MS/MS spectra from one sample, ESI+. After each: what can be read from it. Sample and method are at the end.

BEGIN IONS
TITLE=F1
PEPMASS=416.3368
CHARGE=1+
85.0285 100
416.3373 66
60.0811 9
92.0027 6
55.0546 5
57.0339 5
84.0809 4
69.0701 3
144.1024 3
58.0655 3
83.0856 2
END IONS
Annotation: CAR 16:0;O, C23H45NO5, [M+H]+; acylcarnitine by its class-specific fragments. The places of the oxygens and of any double bond are not determined. Observed at 409 s. Energy setting: 53.
Peaks:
- m/z 416.3373 C23H46NO5+ (precursor)
- m/z 85.0285 C4H5O2+
- m/z 60.0811 C3H10N+
- m/z 57.0339 C3H5O+
- m/z 55.0546 C4H7+

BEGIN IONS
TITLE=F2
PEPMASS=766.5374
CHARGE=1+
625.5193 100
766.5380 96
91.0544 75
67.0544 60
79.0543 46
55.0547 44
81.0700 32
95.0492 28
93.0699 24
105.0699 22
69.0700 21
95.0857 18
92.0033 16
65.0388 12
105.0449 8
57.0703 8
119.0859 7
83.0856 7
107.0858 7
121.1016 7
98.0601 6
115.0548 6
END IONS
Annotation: Lipid: PE 38:5 (C43H76NO8P, [M+H]+). Observed at 396 s. Energy setting: 53.
Peaks:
- m/z 766.5380 C43H77NO8P+ (precursor)
- m/z 625.5193 C41H69O4+
- m/z 121.1016 C9H13+
- m/z 119.0859 C9H11+
- m/z 115.0548 C9H7+
- m/z 107.0858 C8H11+
- m/z 105.0699 C8H9+
- m/z 98.0601 C5H8NO+
- m/z 95.0857 C7H11+
- m/z 95.0492 C6H7O+
- m/z 93.0699 C7H9+
- m/z 91.0544 C7H7+
- m/z 83.0856 C6H11+
- m/z 81.0700 C6H9+
- m/z 79.0543 C6H7+
- m/z 69.0700 C5H9+
- m/z 67.0544 C5H7+
- m/z 65.0388 C5H5+
- m/z 57.0703 C4H9+
- m/z 55.0547 C4H7+

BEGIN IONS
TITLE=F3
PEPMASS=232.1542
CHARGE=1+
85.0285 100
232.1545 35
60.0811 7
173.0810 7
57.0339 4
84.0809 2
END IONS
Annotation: [M]+ of CAR 4:0, C11H22NO4; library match, given at the level the spectrum supports. Observed at 422 s. Energy setting: 53.
Peaks:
- m/z 232.1545 C11H22NO4+ (precursor)
- m/z 173.0810 C8H13O4+ loss of C3H9N
- m/z 85.0285 C4H5O2+
- m/z 84.0809 C5H10N+
- m/z 60.0811 C3H10N+
- m/z 57.0339 C3H5O+

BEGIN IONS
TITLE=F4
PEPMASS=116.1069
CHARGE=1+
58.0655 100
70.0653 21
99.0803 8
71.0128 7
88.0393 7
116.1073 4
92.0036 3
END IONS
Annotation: Composition C6H14NO+; not identified further. Observed at 419 s. Energy setting: 53.
Peaks:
- m/z 116.1073 C6H14NO+ (precursor)
- m/z 99.0803 C6H11O+ loss of NH3
- m/z 70.0653 C4H8N+ loss of C2H6O
- m/z 58.0655 C3H8N+ loss of C3H6O

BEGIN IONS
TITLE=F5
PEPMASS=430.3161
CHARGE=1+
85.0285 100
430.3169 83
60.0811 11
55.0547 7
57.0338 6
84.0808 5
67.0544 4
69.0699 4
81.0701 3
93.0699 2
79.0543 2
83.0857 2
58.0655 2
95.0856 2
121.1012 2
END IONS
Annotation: acylcarnitine; CAR 16:1;O2; C23H43NO6; [M+H]+. Observed at 376 s. Energy setting: 53.
Peaks:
- m/z 430.3169 C23H44NO6+ (precursor)
- m/z 85.0285 C4H5O2+
- m/z 84.0808 C5H10N+
- m/z 67.0544 C5H7+
- m/z 60.0811 C3H10N+
- m/z 57.0338 C3H5O+
- m/z 55.0547 C4H7+

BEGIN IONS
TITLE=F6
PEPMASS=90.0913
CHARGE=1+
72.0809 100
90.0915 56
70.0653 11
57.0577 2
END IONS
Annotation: Composition C4H12NO+; not identified further. Class: Organonitrogen compounds. May be an in-source fragment. Observed at 324 s. Energy setting: 53.
Peaks:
- m/z 90.0915 C4H12NO+ (precursor)
- m/z 72.0809 C4H10N+ loss of H2O

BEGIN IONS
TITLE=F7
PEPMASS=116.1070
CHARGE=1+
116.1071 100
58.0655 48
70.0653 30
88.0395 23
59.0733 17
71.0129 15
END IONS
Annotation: Composition C6H14NO+; not identified further. Observed at 356 s. Energy setting: 53.
Peaks:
- m/z 116.1071 C6H14NO+ (precursor)
- m/z 70.0653 C4H8N+ loss of C2H6O
- m/z 58.0655 C3H8N+ loss of C3H6O

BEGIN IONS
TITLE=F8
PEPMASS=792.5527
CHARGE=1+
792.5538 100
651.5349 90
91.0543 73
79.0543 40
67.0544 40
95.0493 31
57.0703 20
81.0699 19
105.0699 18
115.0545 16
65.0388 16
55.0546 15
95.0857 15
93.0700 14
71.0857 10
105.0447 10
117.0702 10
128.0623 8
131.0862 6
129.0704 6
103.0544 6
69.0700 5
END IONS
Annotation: phosphatidylethanolamine; PE 40:6; C45H78NO8P; [M+H]+. Observed at 393 s. Energy setting: 53.
Peaks:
- m/z 792.5538 C45H79NO8P+ (precursor)
- m/z 651.5349 C43H71O4+
- m/z 131.0862 C10H11+
- m/z 129.0704 C10H9+
- m/z 117.0702 C9H9+
- m/z 115.0545 C9H7+
- m/z 105.0699 C8H9+
- m/z 103.0544 C8H7+
- m/z 95.0857 C7H11+
- m/z 95.0493 C6H7O+
- m/z 93.0700 C7H9+
- m/z 91.0543 C7H7+
- m/z 81.0699 C6H9+
- m/z 79.0543 C6H7+
- m/z 71.0857 C5H11+
- m/z 69.0700 C5H9+
- m/z 67.0544 C5H7+
- m/z 65.0388 C5H5+
- m/z 57.0703 C4H9+
- m/z 55.0546 C4H7+

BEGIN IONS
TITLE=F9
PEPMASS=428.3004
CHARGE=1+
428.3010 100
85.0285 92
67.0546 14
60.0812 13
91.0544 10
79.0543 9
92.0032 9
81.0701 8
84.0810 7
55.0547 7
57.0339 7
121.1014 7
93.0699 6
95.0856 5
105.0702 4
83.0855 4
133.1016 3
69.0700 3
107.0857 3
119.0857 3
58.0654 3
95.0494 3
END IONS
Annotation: acylcarnitine; CAR 16:2;O2; C23H41NO6; [M+H]+. Observed at 386 s. Energy setting: 53.
Peaks:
- m/z 428.3010 C23H42NO6+ (precursor)
- m/z 121.1014 C9H13+
- m/z 105.0702 C8H9+
- m/z 95.0856 C7H11+
- m/z 93.0699 C7H9+
- m/z 91.0544 C7H7+
- m/z 85.0285 C4H5O2+
- m/z 84.0810 C5H10N+
- m/z 81.0701 C6H9+
- m/z 79.0543 C6H7+
- m/z 67.0546 C5H7+
- m/z 60.0812 C3H10N+
- m/z 57.0339 C3H5O+
- m/z 55.0547 C4H7+

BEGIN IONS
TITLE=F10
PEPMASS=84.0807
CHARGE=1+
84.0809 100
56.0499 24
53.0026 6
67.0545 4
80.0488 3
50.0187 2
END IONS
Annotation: Composition C5H10N+; not identified further. Observed at 445 s. Energy setting: 53.
Peaks:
- m/z 84.0809 C5H10N+ (precursor)
- m/z 67.0545 C5H7+ loss of NH3
- m/z 56.0499 C3H6N+ loss of C2H4

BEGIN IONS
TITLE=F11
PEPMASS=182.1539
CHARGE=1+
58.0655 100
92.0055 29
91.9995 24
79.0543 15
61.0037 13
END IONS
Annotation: Composition C11H20NO+; not identified further. Observed at 352 s. Energy setting: 53.
Peaks:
- m/z 79.0543 C6H7+
- m/z 58.0655 C3H8N+

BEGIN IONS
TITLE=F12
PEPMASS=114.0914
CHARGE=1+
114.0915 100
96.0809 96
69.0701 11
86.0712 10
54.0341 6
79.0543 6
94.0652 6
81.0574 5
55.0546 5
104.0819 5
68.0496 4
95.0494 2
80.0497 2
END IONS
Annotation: Likely formula C6H11NO ([M+H]+, ion C6H12NO+). Observed at 439 s. Energy setting: 53.
Peaks:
- m/z 114.0915 C6H12NO+ (precursor)
- m/z 96.0809 C6H10N+ loss of H2O
- m/z 79.0543 C6H7+ loss of H2O + NH3
- m/z 69.0701 C5H9+ loss of CH3NO
- m/z 55.0546 C4H7+ loss of C2H5NO
- m/z 54.0341 C3H4N+ loss of C3H8O
Chance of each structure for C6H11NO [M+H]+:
- 2-Acetylpyrrolidine, CC(=O)C1CCCN1 (0.13)
- 2-[[(1E)-buta-1,3-dienyl]amino]ethanol, C=CC=CNCCO (0.06)
- 4-methyl-2,3,4,5-tetrahydropyridin-3-ol, CC1CC=NCC1O (0.05)
- something else (0.76)

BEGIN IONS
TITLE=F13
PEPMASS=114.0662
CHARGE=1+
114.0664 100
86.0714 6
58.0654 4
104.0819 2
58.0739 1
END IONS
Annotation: Likely formula C4H7N3O ([M+H]+, ion C4H8N3O+). Observed at 323 s. Energy setting: 53.
Peaks:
- m/z 114.0664 C4H8N3O+ (precursor)
- m/z 86.0714 C3H8N3+ loss of CO
- m/z 58.0654 C3H8N+ loss of CN2O
Chance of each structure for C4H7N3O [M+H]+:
- Creatinine, CN1CC(=O)NC1=N (0.27)
- something else (0.73)

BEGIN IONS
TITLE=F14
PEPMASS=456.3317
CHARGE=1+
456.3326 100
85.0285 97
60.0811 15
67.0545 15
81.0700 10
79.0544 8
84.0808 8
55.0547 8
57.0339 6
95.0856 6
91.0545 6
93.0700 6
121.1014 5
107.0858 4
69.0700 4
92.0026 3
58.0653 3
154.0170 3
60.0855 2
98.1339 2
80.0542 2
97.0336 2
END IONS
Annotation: CAR 18:2;O2, C25H45NO6, [M+H]+; acylcarnitine by its class-specific fragments. Observed at 373 s. Energy setting: 53.
Peaks:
- m/z 456.3326 C25H46NO6+ (precursor)
- m/z 121.1014 C9H13+
- m/z 107.0858 C8H11+
- m/z 95.0856 C7H11+
- m/z 93.0700 C7H9+
- m/z 91.0545 C7H7+
- m/z 85.0285 C4H5O2+
- m/z 84.0808 C5H10N+
- m/z 81.0700 C6H9+
- m/z 79.0544 C6H7+
- m/z 67.0545 C5H7+
- m/z 60.0811 C3H10N+
- m/z 57.0339 C3H5O+
- m/z 55.0547 C4H7+

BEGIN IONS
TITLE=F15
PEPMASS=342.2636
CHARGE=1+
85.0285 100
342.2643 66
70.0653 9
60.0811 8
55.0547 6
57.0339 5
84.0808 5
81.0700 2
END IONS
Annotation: Level 3: CAR 12:1 | C19H35NO4 | [M+H]+. Observed at 333 s. Energy setting: 53.
Peaks:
- m/z 342.2643 C19H36NO4+ (precursor)
- m/z 85.0285 C4H5O2+
- m/z 84.0808 C5H10N+
- m/z 70.0653 C4H8N+
- m/z 60.0811 C3H10N+
- m/z 57.0339 C3H5O+
- m/z 55.0547 C4H7+

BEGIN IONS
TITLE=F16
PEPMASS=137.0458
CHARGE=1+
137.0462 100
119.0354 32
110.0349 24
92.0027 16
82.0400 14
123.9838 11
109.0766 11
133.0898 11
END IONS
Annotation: Likely formula C5H4N4O ([M+H]+, ion C5H5N4O+). Observed at 350 s. Energy setting: 53.
Peaks:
- m/z 137.0462 C5H5N4O+ (precursor)
- m/z 119.0354 C5H3N4+ loss of H2O
- m/z 110.0349 C4H4N3O+ loss of HCN
- m/z 82.0400 C3H4N3+ loss of C2HNO
Chance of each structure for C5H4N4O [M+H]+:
- Hypoxanthine, Oc1ncnc2nc[nH]c12 (0.33)
- Allopurinol, Oc1ncnc2n[nH]cc12 (0.11)
- something else (0.56)

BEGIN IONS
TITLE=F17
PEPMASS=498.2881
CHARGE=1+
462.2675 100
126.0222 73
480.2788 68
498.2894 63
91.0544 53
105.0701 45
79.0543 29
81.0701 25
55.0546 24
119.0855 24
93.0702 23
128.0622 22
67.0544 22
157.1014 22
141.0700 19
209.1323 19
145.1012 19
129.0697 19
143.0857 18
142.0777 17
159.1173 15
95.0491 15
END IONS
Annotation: Composition C26H44NO6S+; not identified further. Class: Steroids and steroid derivatives. Observed at 403 s. Energy setting: 53.
Peaks:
- m/z 498.2894 C26H44NO6S+ (precursor)
- m/z 480.2788 C26H42NO5S+ loss of H2O
- m/z 462.2675 C26H40NO4S+ loss of 2 H2O
- m/z 209.1323 C16H17+
- m/z 159.1173 C12H15+
- m/z 157.1014 C12H13+
- m/z 145.1012 C11H13+
- m/z 143.0857 C11H11+
- m/z 142.0777 C11H10+•
- m/z 141.0700 C11H9+
- m/z 129.0697 C10H9+
- m/z 128.0622 C10H8+•
- m/z 126.0222 C2H8NO3S+
- m/z 119.0855 C9H11+
- m/z 105.0701 C8H9+
- m/z 95.0491 C6H7O+
- m/z 93.0702 C7H9+
- m/z 91.0544 C7H7+
- m/z 81.0701 C6H9+
- m/z 79.0543 C6H7+
- m/z 67.0544 C5H7+
- m/z 55.0546 C4H7+

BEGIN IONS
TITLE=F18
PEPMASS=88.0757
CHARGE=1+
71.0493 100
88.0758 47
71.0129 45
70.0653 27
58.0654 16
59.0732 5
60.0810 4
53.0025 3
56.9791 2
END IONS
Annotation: Composition C4H10NO+; not identified further. Observed at 432 s. Energy setting: 53.
Peaks:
- m/z 88.0758 C4H10NO+ (precursor)
- m/z 71.0493 C4H7O+ loss of NH3
- m/z 70.0653 C4H8N+ loss of H2O
- m/z 58.0654 C3H8N+ loss of CH2O

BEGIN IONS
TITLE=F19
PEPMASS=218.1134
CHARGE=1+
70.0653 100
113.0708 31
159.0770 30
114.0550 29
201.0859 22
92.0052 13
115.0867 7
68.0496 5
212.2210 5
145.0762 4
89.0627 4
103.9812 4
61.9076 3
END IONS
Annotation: C8H15N3O4, [M+H]+: Acetylcitrulline or an isomer (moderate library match). CC(=O)NC(CCCNC(N)=O)C(=O)O. Observed at 386 s. Energy setting: 53.
Peaks:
- m/z 159.0770 C6H11N2O3+ loss of C2H5NO
- m/z 115.0867 C5H11N2O+
- m/z 114.0550 C5H8NO2+
- m/z 113.0708 C5H9N2O+
- m/z 70.0653 C4H8N+

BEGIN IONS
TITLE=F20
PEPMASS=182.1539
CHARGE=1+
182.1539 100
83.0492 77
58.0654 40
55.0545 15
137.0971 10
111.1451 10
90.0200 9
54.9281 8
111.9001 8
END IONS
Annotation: Composition C11H20NO+; not identified further. Observed at 330 s. Energy setting: 53.
Peaks:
- m/z 182.1539 C11H20NO+ (precursor)
- m/z 137.0971 C9H13O+ loss of C2H7N
- m/z 83.0492 C5H7O+ loss of C6H13N
- m/z 58.0654 C3H8N+
- m/z 55.0545 C4H7+
Chance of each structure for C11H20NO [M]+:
- CC(C)=CC(=O)C1CCC[N+]1(C)C (in silico) (0.10)
- something else (0.90)

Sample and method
Species: Mus musculus
Acquired on: Thermo Q Exactive Orbitrap
Treatment: vehicle (saline)
Material: duodenum intestinal content
Time: 4 h after injection
Run details: sample source: Intestinal content; chromatography: HILIC; Merck SeQuant ZIC-HILIC (150 x 2.1 mm, 5 µm); treatment group: Vehicle
Project: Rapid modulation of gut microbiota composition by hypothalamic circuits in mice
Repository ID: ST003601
